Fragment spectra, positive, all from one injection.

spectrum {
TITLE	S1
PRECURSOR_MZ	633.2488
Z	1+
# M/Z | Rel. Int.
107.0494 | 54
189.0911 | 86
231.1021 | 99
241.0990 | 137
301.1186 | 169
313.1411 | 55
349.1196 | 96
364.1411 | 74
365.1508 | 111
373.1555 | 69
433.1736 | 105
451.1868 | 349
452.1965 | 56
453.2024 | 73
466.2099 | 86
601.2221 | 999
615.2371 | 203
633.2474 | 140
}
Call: Ion C29H35F2N6O8+; neutral C29H34F2N6O8, RDBE 15; structure open. Retention 8.0 min.
Assigned peaks: 633.2474 C29H35F2N6O8+ precursor; 615.2371 C29H33F2N6O7+; 601.2221 C28H31F2N6O7+; 301.1186 C16H17N2O4+; 107.0494 C7H7O+

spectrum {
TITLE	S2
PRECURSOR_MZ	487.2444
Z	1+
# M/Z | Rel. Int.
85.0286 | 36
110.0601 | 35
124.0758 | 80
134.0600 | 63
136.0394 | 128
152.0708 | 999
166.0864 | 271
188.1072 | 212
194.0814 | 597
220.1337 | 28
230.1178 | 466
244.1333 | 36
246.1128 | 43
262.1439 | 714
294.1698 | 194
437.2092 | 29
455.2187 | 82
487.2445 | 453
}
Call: Composition C26H35N2O7+; not identified further. Retention 8.1 min.
Assigned peaks: 487.2445 C26H35N2O7+ precursor; 455.2187 C25H31N2O6+; 294.1698 C16H24NO4+; 262.1439 C15H20NO3+; 246.1128 C14H16NO3+; 230.1178 C14H16NO2+; 194.0814 C10H12NO3+; 188.1072 C12H14NO+; 166.0864 C9H12NO2+; 152.0708 C8H10NO2+; 136.0394 C7H6NO2+; 134.0600 C8H8NO+; 124.0758 C7H10NO+

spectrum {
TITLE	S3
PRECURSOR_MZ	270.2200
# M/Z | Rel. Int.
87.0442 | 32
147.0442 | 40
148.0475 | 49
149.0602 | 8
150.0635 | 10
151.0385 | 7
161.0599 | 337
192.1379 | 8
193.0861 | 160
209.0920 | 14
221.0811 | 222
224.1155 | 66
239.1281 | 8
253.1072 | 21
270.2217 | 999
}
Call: Unassigned. Retention 8.0 min.

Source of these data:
Source given for the study: environmental samples
MS platform: Q Exactive
Setting: coral reef, Moorea
Material: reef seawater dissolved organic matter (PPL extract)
Extract: solid-phase extraction (PPL)
Project: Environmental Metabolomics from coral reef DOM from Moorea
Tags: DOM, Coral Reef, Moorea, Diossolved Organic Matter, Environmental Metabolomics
